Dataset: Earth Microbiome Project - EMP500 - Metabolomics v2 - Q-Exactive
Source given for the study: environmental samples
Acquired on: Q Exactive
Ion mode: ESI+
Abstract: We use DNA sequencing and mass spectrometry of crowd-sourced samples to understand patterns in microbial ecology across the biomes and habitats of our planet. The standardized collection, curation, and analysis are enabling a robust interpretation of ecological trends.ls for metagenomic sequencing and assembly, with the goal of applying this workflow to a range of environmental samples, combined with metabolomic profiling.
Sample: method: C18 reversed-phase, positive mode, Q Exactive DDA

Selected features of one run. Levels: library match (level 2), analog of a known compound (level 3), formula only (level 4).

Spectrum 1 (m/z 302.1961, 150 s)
60.081 (I=0.090) = C3H10N+
67.055 (I=0.047) = C5H7+
81.070 (I=0.116) = C6H9+
85.029 (I=0.126) = C4H5O2+
85.065 (I=1.000) = C5H9O+
99.080 (I=0.254) = C6H11O+
159.102 (I=0.213) = C8H15O3+
243.123 (I=0.109) = C12H19O5+
302.196 (I=0.697) = C15H28NO5+ (precursor)
ID: Ion formula C15H28NO5+; adduct and structure open. Likely class: Fatty Acyls.

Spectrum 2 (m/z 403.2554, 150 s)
75.056 (I=0.042) = C2H7N2O+
86.097 (I=1.000) = C5H12N+
143.118 (I=0.413) = C7H15N2O+
171.113 (I=0.194) = C8H15N2O2+
215.139 (I=0.125) = C10H19N2O3+
233.150 (I=0.182) = C10H21N2O4+
284.197 (I=0.043) = C14H26N3O3+
ID: Ion C18H35N4O6+, likely [M+H]+ of C18H34N4O6; structure open. Likely class: Polypeptides.

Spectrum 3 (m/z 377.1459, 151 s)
57.034 (I=0.075) = C3H5O+
69.034 (I=0.115) = C4H5O+
71.049 (I=0.042) = C4H7O+
81.034 (I=0.039) = C5H5O+
99.044 (I=0.086) = C5H7O2+
172.087 (I=0.082) = C10H10N3+
200.082 (I=0.040) = C11H10N3O+
216.077 (I=0.054) = C11H10N3O2+
243.088 (I=0.934) = C12H11N4O2+
359.135 (I=0.052) = C17H19N4O5+
377.146 (I=1.000) = C17H21N4O6+ (precursor)
ID: C17H20N4O6, seen as [M+H]+. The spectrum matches Riboflavin, c1(C)cc2c(cc1C)nc1c(=O)[nH]c(=O)nc-1n2CC(O)C(O)C(O)CO (MSI level 2). Class: Organoheterocyclic compounds > Pteridines and derivatives.

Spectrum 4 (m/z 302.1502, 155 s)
70.065 (I=0.194)
81.070 (I=0.042)
99.080 (I=0.124)
114.055 (I=0.206)
116.071 (I=0.207)
130.065 (I=0.112)
132.081 (I=0.223) = C9H10N+
144.081 (I=0.163) = C10H10N+
159.092 (I=1.000) = C10H11N2+
170.060 (I=0.260) = C11H8NO+
171.076 (I=0.057)
172.076 (I=0.063)
257.128 (I=0.049) = C15H17N2O2+
285.123 (I=0.510) = C16H17N2O3+
302.150 (I=0.054) = C16H20N3O3+ (precursor)
ID: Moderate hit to trp-pro, C1CCC(C(=O)O)N1C(=O)C(N)Cc1c[nH]c2ccccc12; C16H19N3O3 as [M+H]+. The formula is firmer than the structure. Belongs to Organic acids and derivatives / Carboxylic acids and derivatives.

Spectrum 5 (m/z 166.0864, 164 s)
93.070 (I=0.104) = C7H9+
120.081 (I=1.000) = C8H10N+
148.076 (I=0.098) = C9H10NO+
166.086 (I=0.522) = C9H12NO2+ (precursor)
ID: Ion formula C9H12NO2+; adduct and structure open. Likely class: Carboxylic acids and derivatives.

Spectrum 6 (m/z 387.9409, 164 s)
60.056 (I=0.734)
249.974 (I=0.092)
308.014 (I=0.059) = C11H11BrN5O+
309.022 (I=0.124) = C11H12BrN5O+•
328.892 (I=1.000) = C10H7Br2N2O+
387.941 (I=0.101) = C11H12Br2N5O+ (precursor)
ID: Ion C11H12Br2N5O+, likely [M+H]+ of C11H11Br2N5O; structure open. Likely class: Carboxylic acids and derivatives.
Structure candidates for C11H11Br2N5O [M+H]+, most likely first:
  0.17 cylindradine A, NC1=NC2c3[nH]c(Br)c(Br)c3C(=O)N3CCCC23N1
  0.13 Dibromoisophakellin, N=C1NC2c3c([nH]c(Br)c3Br)C(=O)N3CCCC23N1
  0.06 Dibromophakellin - CASMI2016 Category 1 - Challenge 6, NC1=NC2n3c(cc(Br)c3Br)C(=O)N3CCCC23N1
  0.64 none of these

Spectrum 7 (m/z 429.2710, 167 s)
70.066 (I=0.125) = C4H8N+
72.081 (I=0.392) = C4H10N+
84.081 (I=0.042) = C5H10N+
86.097 (I=1.000) = C5H12N+
116.071 (I=0.360) = C5H10NO2+
129.102 (I=0.053) = C6H13N2O+
173.129 (I=0.078) = C8H17N2O2+
183.113 (I=0.199) = C9H15N2O2+
187.144 (I=0.061) = C9H19N2O2+
197.128 (I=0.092) = C10H17N2O2+
201.123 (I=0.134) = C9H17N2O3+
215.139 (I=0.072) = C10H19N2O3+
229.154 (I=0.096) = C11H21N2O3+
251.175 (I=0.040) = C14H23N2O2+
296.197 (I=0.218) = C15H26N3O3+
ID: Ion C20H37N4O6+, likely [M+H]+ of C20H36N4O6; structure open.

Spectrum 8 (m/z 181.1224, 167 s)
55.055 (I=0.064) = C4H7+
57.034 (I=0.232) = C3H5O+
67.055 (I=0.153) = C5H7+
69.034 (I=0.197) = C4H5O+
71.049 (I=0.071) = C4H7O+
79.054 (I=0.169) = C6H7+
81.070 (I=0.719) = C6H9+
91.054 (I=0.068) = C7H7+
93.070 (I=0.533) = C7H9+
95.086 (I=0.777) = C7H11+
105.070 (I=0.247) = C8H9+
107.086 (I=0.320) = C8H11+
109.065 (I=0.070) = C7H9O+
117.070 (I=0.092) = C9H9+
119.086 (I=0.142) = C9H11+
121.101 (I=0.612) = C9H13+
123.080 (I=0.235) = C8H11O+
130.078 (I=0.077)
135.117 (I=0.172) = C10H15+
145.101 (I=1.000) = C11H13+
163.112 (I=0.371) = C11H15O+
181.122 (I=0.149) = C11H17O2+ (precursor)
ID: Ion formula C11H17O2+; adduct and structure open.
